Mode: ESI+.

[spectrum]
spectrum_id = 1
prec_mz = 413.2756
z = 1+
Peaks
70.0654(98) = C4H8N+
71.0686(2)
72.0811(4) = C4H10N+
84.0809(3) = C5H10N+
86.0965(34) = C5H12N+
116.0706(6) = C5H10NO2+
120.0444(7)
120.0806(4)
132.1021(2) = C6H14NO2+
141.1022(6) = C7H13N2O+
157.1336(16) = C8H17N2O+
158.0598(2)
169.0974(9) = C8H13N2O2+
174.0551(6)
183.1493(8) = C10H19N2O+
185.1282(7)
202.0499(9)
203.1396(2) = C9H19N2O3+
211.1441(7) = C11H19N2O2+
229.1547(100) = C11H21N2O3+
230.1582(4)
282.1810(3) = C14H24N3O3+
300.1910(12) = C14H26N3O4+
Interpretation: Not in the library, but it fragments like diprotin A (CCC(C)C(N)C(=O)N1CCCC1C(=O)NC(C(=O)O)C(C)CC) offset by +71.0371 = +C3H5NO. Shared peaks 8, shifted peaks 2. Ion C20H37N4O5+, neutral C20H36N4O5. The link is tentative. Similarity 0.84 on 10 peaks. Eluted at 2.1 min.

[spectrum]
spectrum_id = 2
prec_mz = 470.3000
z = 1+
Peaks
70.0654(97) = C4H8N+
72.0810(14) = C4H10N+
83.0604(4)
84.0444(10) = C4H6NO+
84.0808(8) = C5H10N+
86.0965(100) = C5H12N+
101.0708(5) = C4H9N2O+
102.0548(4) = C4H8NO2+
110.0711(5) = C5H8N3+
116.0706(45) = C5H10NO2+
120.0808(8) = C8H10N+
129.0656(7) = C5H9N2O2+
132.1018(4)
141.0659(6) = C6H9N2O2+
141.1021(7) = C7H13N2O+
143.1181(5) = C7H15N2O+
169.1334(4)
183.1492(9) = C10H19N2O+
196.1442(24) = C10H18N3O+
197.1286(27) = C10H17N2O2+
199.1074(9) = C9H15N2O3+
211.1441(6) = C11H19N2O2+
214.1548(28) = C10H20N3O2+
215.1396(9) = C10H19N2O3+
224.1397(19) = C11H18N3O2+
225.1232(9) = C11H17N2O3+
227.1027(15) = C10H15N2O4+
229.1548(77) = C11H21N2O3+
242.1499(29) = C11H20N3O3+
243.1332(16) = C11H19N2O4+
292.2016(4) = C16H26N3O2+
337.2218(7) = C17H29N4O3+
338.2081(5) = C17H28N3O4+
355.2336(31) = C17H31N4O4+
358.1977(14) = C16H28N3O6+
452.2834(5)
Interpretation: Likely formula C22H39N5O6 ([M+H]+, ion C22H40N5O6+). Eluted at 2.1 min.
Possible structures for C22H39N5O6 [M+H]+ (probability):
0.08 Gln-Leu-Leu-Pro, CC(C)CC(NC(=O)C(N)CCC(N)=O)C(=O)NC(CC(C)C)C(=O)N1CCCC1C(=O)O
0.05 CCC(C)C(NC(=O)C(N)CCC(N)=O)C(=O)NC(CC(C)C)C(=O)N1CCCC1C(=O)O (in silico)
0.87 other

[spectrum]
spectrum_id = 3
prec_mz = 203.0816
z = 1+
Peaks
157.0761(100) = C10H9N2+ (loss of CH2O2)
158.0799(5)
185.0709(47) = C11H9N2O+ (loss of H2O)
186.0743(3)
203.0809(26) = C11H11N2O2+ (precursor)
Interpretation: The ion is C11H11N2O2+. Eluted at 2.0 min.

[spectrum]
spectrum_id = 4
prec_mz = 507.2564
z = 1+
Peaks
69.0701(5) = C5H9+
70.0654(26) = C4H8N+
72.0810(11) = C4H10N+
75.0554(6) = C2H7N2O+
84.0811(4)
86.0965(100) = C5H12N+
87.0552(6) = C3H7N2O+
88.0398(4) = C3H6NO2+
120.0807(28) = C8H10N+
127.0501(9) = C5H7N2O2+
130.0501(5) = C5H8NO3+
143.1178(25) = C7H15N2O+
147.0770(4) = C5H11N2O3+
155.0449(10) = C6H7N2O3+
156.0777(4)
166.0863(16) = C9H12NO2+
171.1126(6) = C8H15N2O2+
172.0716(52) = C6H10N3O3+
184.0718(11) = C7H10N3O3+
200.1389(8) = C9H18N3O2+
211.0827(21) = C8H11N4O3+
212.0659(10) = C8H10N3O4+
222.1238(11) = C11H16N3O2+
228.1334(6) = C10H18N3O3+
229.0931(61) = C8H13N4O4+
240.1337(7) = C11H18N3O3+
279.1452(17)
279.1716(5) = C15H23N2O3+
280.1308(5)
285.1573(4)
296.1710(44)
297.1539(31) = C13H21N4O4+
314.1816(13) = C13H24N5O4+
324.1667(10) = C14H22N5O4+
325.1483(6) = C9H21N6O7+
342.1768(12) = C14H24N5O5+
Interpretation: Likely formula C23H34N6O7 ([M+H]+, ion C23H35N6O7+). Likely class: Polypeptides. Eluted at 2.1 min.

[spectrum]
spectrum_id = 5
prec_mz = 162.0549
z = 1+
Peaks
91.0542(4) = C7H7+ (loss of C2HNO2)
116.0495(5) = C8H6N+ (loss of CH2O2)
118.0650(100) = C8H8N+ (loss of CO2)
119.0685(5)
134.0599(4) = C8H8NO+ (loss of CO)
144.0443(16) = C9H6NO+ (loss of H2O)
162.0549(57) = C9H8NO2+ (precursor)
Interpretation: [M+H]+ of Indole-3-carboxylic acid (C9H7NO2); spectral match. c1cccc2[nH]cc(C(=O)O)c12. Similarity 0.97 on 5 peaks. Eluted at 2.2 min.

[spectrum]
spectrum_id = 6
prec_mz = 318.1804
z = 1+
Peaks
58.0655(3)
60.0449(4) = C2H6NO+
69.0703(3)
70.0654(7) = C4H8N+
72.0810(4)
84.0808(34) = C5H10N+
86.0965(12) = C5H12N+
89.0598(2)
95.0856(2)
120.0811(4)
130.0651(11) = C9H8N+
130.0863(3)
132.0808(14) = C9H10N+
144.0808(20) = C10H10N+
149.0599(6) = C9H9O2+
151.0391(14) = C8H7O3+
159.0917(53) = C10H11N2+
160.0955(3)
162.0547(8) = C9H8NO2+
170.0601(9) = C11H8NO+
177.0546(23) = C10H9O3+
184.1329(2)
271.2093(6)
273.1231(100) = C15H17N2O3+ (loss of C2H7N)
274.1262(10)
301.0705(3)
301.1537(29) = C17H21N2O3+ (loss of NH3)
302.1582(2)
Interpretation: Likely formula C17H23N3O3 ([M+H]+, ion C17H24N3O3+). Eluted at 2.2 min.
Possible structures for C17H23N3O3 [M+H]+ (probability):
0.22 tryptophylisoleucine, CCC(C)C(NC(=O)C(N)Cc1c[nH]c2ccccc12)C(=O)O
0.15 CC(C)CC(NC(=O)C(N)Cc1c[nH]c2ccccc12)C(=O)O
0.63 other

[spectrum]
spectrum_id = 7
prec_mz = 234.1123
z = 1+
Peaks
84.0808(24) = C5H10N+
95.0855(2)
100.0755(3)
112.0756(100) = C6H10NO+
113.0789(3)
140.0705(33) = C7H10NO2+ (loss of C6H6O)
206.1538(9)
216.1021(3)
234.1125(36) = C13H16NO3+ (precursor)
Interpretation: Likely formula C13H15NO3 ([M+H]+, ion C13H16NO3+). Likely class: Organooxygen compounds. Eluted at 2.2 min.
Possible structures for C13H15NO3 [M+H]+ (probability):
0.50 1-[2-(4-hydroxyphenyl)-2-oxoethyl]piperidin-2-one, O=C(CN1CCCCC1=O)c1ccc(O)cc1
0.16 1-[2-(2-hydroxyphenyl)-2-oxoethyl]piperidin-2-one, O=C(CN1CCCCC1=O)c1ccccc1O
0.34 other

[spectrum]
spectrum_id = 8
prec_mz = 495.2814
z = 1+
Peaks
60.0448(2)
69.0702(3)
70.0655(4)
86.0965(100) = C5H12N+
87.0553(2)
87.0997(2)
128.1069(3)
136.0758(3)
173.1285(45) = C8H17N2O2+
182.0811(6) = C9H12NO3+
201.1233(32) = C9H17N2O3+
295.1645(19) = C15H23N2O4+
314.2067(5) = C15H28N3O4+
Interpretation: Likely formula C24H38N4O7 ([M+H]+, ion C24H39N4O7+). Likely class: Polypeptides. Eluted at 2.0 min.
Possible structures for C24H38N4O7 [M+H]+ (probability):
0.06 CCC(C)C(NC(=O)C(N)CO)C(=O)NC(C(=O)NC(Cc1ccc(O)cc1)C(=O)O)C(C)CC (in silico)
0.04 CCC(C)C(NC(=O)C(N)CO)C(=O)NC(CC(C)C)C(=O)NC(Cc1ccc(O)cc1)C(=O)O (in silico)
0.90 other

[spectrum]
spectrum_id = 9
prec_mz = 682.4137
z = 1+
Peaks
70.0654(100) = C4H8N+
72.0810(60) = C4H10N+
84.0449(4) = C4H6NO+
84.0813(5) = C5H10N+
86.0964(41) = C5H12N+
87.0554(4)
98.0604(4)
102.0550(4)
110.0715(9) = C5H8N3+
115.0867(8) = C5H11N2O+
116.0713(3)
120.0812(10) = C8H10N+
130.0499(3)
143.1184(3)
157.0977(12) = C7H13N2O2+
169.1333(26) = C9H17N2O+
183.1130(8) = C9H15N2O2+
183.1505(3)
185.0922(22) = C8H13N2O3+
187.1077(29) = C8H15N2O3+
197.1283(32) = C10H17N2O2+
227.1037(4)
229.1552(4) = C11H21N2O3+
245.1132(26)
266.1504(14) = C13H20N3O3+
284.1599(40) = C13H22N3O4+
286.1767(3)
310.2126(13) = C16H28N3O3+
325.1516(10) = C14H21N4O5+
369.2505(4)
397.2454(39)
398.2477(5)
468.3192(10)
478.3064(3)
496.3129(29) = C24H42N5O6+
497.3132(3)
Interpretation: Likely formula C32H55N7O9 ([M+H]+, ion C32H56N7O9+). Eluted at 2.1 min.

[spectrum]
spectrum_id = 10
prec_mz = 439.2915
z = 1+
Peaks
70.0654(100) = C4H8N+
71.0686(3)
72.0809(3)
86.0965(26) = C5H12N+
98.0600(8) = C5H8NO+
116.0706(3)
120.0807(3)
126.0549(9) = C6H8NO2+
151.1117(3)
165.0658(2)
183.1492(42) = C10H19N2O+
184.1528(2)
211.0603(6)
211.1442(38) = C11H19N2O2+
229.1546(45) = C11H21N2O3+
230.1575(4)
326.2072(34) = C16H28N3O4+
327.2099(3)
337.1566(4)
396.2302(3)
439.2908(9) = C22H39N4O5+ (precursor)
Interpretation: Likely formula C22H38N4O5 ([M+H]+, ion C22H39N4O5+). Likely class: Polypeptides. Eluted at 2.1 min.
Possible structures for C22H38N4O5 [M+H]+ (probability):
0.04 CC(C)CC(N)C(=O)N1CCCC1C(=O)N1CCCC1C(=O)NC(CC(C)C)C(=O)O
0.04 CCC(C)C(NC(=O)C1CCCN1C(=O)C1CCCN1C(=O)C(N)CC(C)C)C(=O)O (in silico)
0.03 CCC(C)C(N)C(=O)N1CCCC1C(=O)N1CCCC1C(=O)NC(C(=O)O)C(C)CC (in silico)
0.03 CCC(C)C(N)C(=O)N1CCCC1C(=O)N1CCCC1C(=O)NC(CC(C)C)C(=O)O (in silico)
0.86 other

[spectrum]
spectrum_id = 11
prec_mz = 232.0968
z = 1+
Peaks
81.0336(3)
110.0600(38) = C6H8NO+
121.0283(4)
128.0706(5) = C6H10NO2+
138.0549(100) = C7H8NO2+ (loss of C6H6O)
139.0585(4)
232.0967(15) = C13H14NO3+ (precursor)
Interpretation: Likely formula C13H13NO3 ([M+H]+, ion C13H14NO3+). Eluted at 2.0 min.
Possible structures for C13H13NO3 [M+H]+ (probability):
0.13 C#CCCC(=O)NCC(=O)Oc1ccccc1 (in silico)
0.12 O=C1NCCC=C1CC(=O)c1ccc(O)cc1
0.75 other

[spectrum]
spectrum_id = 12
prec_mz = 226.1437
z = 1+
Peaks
55.0546(3)
67.0545(4) = C5H7+
71.0493(2)
81.0700(3)
82.0652(3)
83.0491(2)
84.0444(11) = C4H6NO+
86.0964(2)
93.0698(5) = C7H9+
98.0600(8) = C5H8NO+
99.0803(2)
107.0854(3)
109.1011(11) = C8H13+
110.0600(44) = C6H8NO+
111.0440(4) = C6H7O2+
111.0802(4)
119.0851(2)
121.1011(4)
123.0803(3)
125.0962(5) = C8H13O+
127.1115(3)
135.1165(3)
145.1007(3)
149.0961(4) = C10H13O+ (loss of C2H7NO2)
151.1117(5) = C10H15O+ (loss of C2H5NO2)
153.1273(2)
163.1117(6) = C11H15O+ (loss of CH5NO2)
166.1225(3)
180.1380(14) = C11H18NO+ (loss of CH2O2)
181.1217(5) = C11H17O2+ (loss of CH3NO)
190.1225(16) = C12H16NO+ (loss of 2 H2O)
191.1067(7) = C12H15O2+ (loss of H2O + NH3)
208.1332(100) = C12H18NO2+ (loss of H2O)
209.1169(4)
209.1361(6)
226.1452(7) = C12H20NO3+ (precursor)
Interpretation: Likely formula C12H19NO3 ([M+H]+, ion C12H20NO3+). Eluted at 2.2 min.

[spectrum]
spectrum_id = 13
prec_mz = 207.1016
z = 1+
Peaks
56.9653(1)
73.0285(4) = C3H5O2+
73.0650(6) = C4H9O+
79.0543(2) = C6H7+
83.0129(4) = C4H3O2+
84.9598(20)
91.0542(6) = C7H7+
93.0698(2) = C7H9+
102.9699(5)
103.0541(3) = C8H7+
105.0699(7) = C8H9+
107.0491(2) = C7H7O+
119.0490(2) = C8H7O+ (loss of C4H8O2)
119.0855(5) = C9H11+ (loss of C3H4O3)
121.0649(5) = C8H9O+ (loss of C4H6O2)
125.9862(3)
131.0493(4) = C9H7O+ (loss of C3H8O2)
133.0651(4) = C9H9O+ (loss of C3H6O2)
133.1010(4) = C10H13+ (loss of C2H2O3)
143.0854(3) = C11H11+ (loss of CH2O2 + H2O)
143.9968(8)
147.0441(4) = C9H7O2+ (loss of C3H8O)
147.0803(3) = C10H11O+ (loss of C2H4O2)
147.1167(4)
149.0958(2) = C10H13O+ (loss of C2H2O2)
161.0595(8) = C10H9O2+ (loss of C2H6O)
161.0962(14) = C11H13O+ (loss of CH2O2)
161.1314(1)
165.0178(2)
175.0389(2)
179.0702(6) = C10H11O3+ (loss of C2H4)
189.0909(43) = C12H13O2+ (loss of H2O)
190.0842(4)
192.0412(2)
196.0438(3)
207.1013(100) = C12H15O3+ (precursor)
Interpretation: The ion is C12H15O3+. Eluted at 2.1 min.

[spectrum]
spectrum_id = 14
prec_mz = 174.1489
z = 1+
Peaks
55.0547(3) = C4H7+
69.0338(4)
69.0702(3) = C5H9+
83.0856(4)
87.0441(10)
97.1013(2) = C7H13+ (loss of C2H7NO2)
114.1277(100) = C7H16N+ (loss of C2H4O2)
115.1310(4)
118.0651(2)
132.0444(4)
146.0600(12)
147.0806(2)
174.1488(8) = C9H20NO2+ (precursor)
Interpretation: Level 3: C9H19NO2 | [M+H]+ | Imagabalin or isomer | CCCC(C)CC(N)CC(=O)O. Compound class: Carboxylic acids and derivatives. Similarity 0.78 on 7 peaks. Eluted at 2.0 min.

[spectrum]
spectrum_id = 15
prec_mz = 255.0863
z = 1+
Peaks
81.0336(5) = C5H5O+
84.0808(4)
87.0441(18) = C4H7O2+
89.0597(4) = C4H9O2+
113.0344(4)
121.0646(4) = C8H9O+
121.1012(4)
135.0805(4) = C9H11O+
149.0607(5)
149.0960(5) = C10H13O+
156.0292(6)
167.0337(9) = C8H7O4+ (loss of C4H8O2)
173.0959(4)
177.0545(4) = C10H9O3+ (loss of C2H6O3)
181.0496(4) = C9H9O4+ (loss of C3H6O2)
183.0398(21)
184.0429(4)
185.0443(18) = C8H9O5+ (loss of C4H6O)
191.0701(11) = C11H11O3+ (loss of CH2O2 + H2O)
191.1062(4)
195.0320(5)
208.0720(8)
209.0809(100) = C11H13O4+ (loss of CH2O2)
209.1067(8)
210.0846(4)
213.0434(34)
214.0476(5)
219.1024(4)
231.0540(77)
232.0573(19)
236.1279(4)
237.0757(81) = C12H13O5+ (loss of H2O)
237.1623(9)
238.0792(5)
249.0644(22)
250.0679(4)
Interpretation: The ion is C12H15O6+. Eluted at 2.0 min.

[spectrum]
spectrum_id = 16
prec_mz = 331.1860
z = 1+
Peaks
56.0500(61) = C3H6N+
60.0448(2)
70.0654(5) = C4H8N+
83.0856(3)
84.0445(25) = C4H6NO+
86.0965(9) = C5H12N+
97.0760(6) = C5H9N2+
97.1012(8) = C7H13+
101.0709(31) = C4H9N2O+
102.0549(3)
107.0855(2)
115.0866(33) = C5H11N2O+
124.1119(2)
125.0962(9) = C8H13O+
126.0550(3)
143.0816(36) = C6H11N2O2+
144.0656(43) = C6H10NO3+
161.0921(100) = C6H13N2O3+
162.0959(3)
170.1176(18) = C9H16NO2+
173.1285(7) = C8H17N2O2+
189.1121(5) = C9H17O4+
207.1496(2)
208.1334(3)
225.1599(35) = C12H21N2O2+
226.1438(7) = C12H20NO3+
235.1445(3)
253.1545(67) = C13H21N2O3+ (loss of C2H6O3)
254.1577(5)
267.1697(3)
271.1649(9) = C13H23N2O4+ (loss of C2H4O2)
272.1476(4)
286.2162(4)
295.1646(21) = C15H23N2O4+ (loss of 2 H2O)
313.1751(53) = C15H25N2O5+ (loss of H2O)
314.1781(5)
Interpretation: Likely formula C15H26N2O6 ([M+H]+, ion C15H27N2O6+). Likely class: Carboxylic acids and derivatives. Eluted at 2.0 min.

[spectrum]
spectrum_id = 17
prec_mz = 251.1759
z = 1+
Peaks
55.0547(1) = C4H7+
73.0287(1) = C3H5O2+
84.0808(1) = C5H10N+
91.0542(1) = C7H7+
93.0699(1) = C7H9+
101.0596(1) = C5H9O2+
105.0335(3) = C7H5O+
121.1011(1) = C9H13+
133.1010(1) = C10H13+
137.1074(1) = C8H13N2+
148.0991(1)
149.1064(1) = C9H13N2+
150.1276(2) = C10H16N+
173.0960(1) = C12H13O+ (loss of C2H10N2O)
187.0878(1)
187.1121(1) = C13H15O+ (loss of CH8N2O)
192.1381(1) = C12H18NO+ (loss of C2H5NO)
204.1386(1) = C13H18NO+ (loss of CH5NO)
205.0498(4)
205.0854(1)
205.1701(14) = C13H21N2+ (loss of CH2O2)
206.1183(1) = C12H16NO2+ (loss of C2H7N)
206.1540(4) = C13H20NO+ (loss of CH3NO)
206.1720(1)
215.1074(1)
216.1018(1)
232.1332(1)
233.1173(1)
233.1649(9) = C14H21N2O+ (loss of H2O)
234.1125(1)
234.1485(12) = C14H20NO2+ (loss of NH3)
235.1519(1)
251.1752(100) = C14H23N2O2+ (precursor)
Interpretation: Best ion formula, uncertain: C14H23N2O2+. Eluted at 2.0 min.

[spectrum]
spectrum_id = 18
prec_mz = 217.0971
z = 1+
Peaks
171.0917(20) = C11H11N2+ (loss of CH2O2)
173.0697(2)
199.0866(100) = C12H11N2O+ (loss of H2O)
200.0898(7)
217.0971(34) = C12H13N2O2+ (precursor)
Interpretation: Likely formula C12H12N2O2 ([M+H]+, ion C12H13N2O2+). Eluted at 2.0 min.

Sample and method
Source given for the study: environmental samples
Mass spectrometer: Q Exactive
Preparation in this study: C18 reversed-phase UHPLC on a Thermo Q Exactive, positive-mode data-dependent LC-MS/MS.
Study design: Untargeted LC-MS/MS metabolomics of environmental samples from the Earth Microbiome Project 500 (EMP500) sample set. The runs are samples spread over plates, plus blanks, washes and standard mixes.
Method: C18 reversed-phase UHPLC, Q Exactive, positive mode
Project: EMP 500 Metabolomics
Tags: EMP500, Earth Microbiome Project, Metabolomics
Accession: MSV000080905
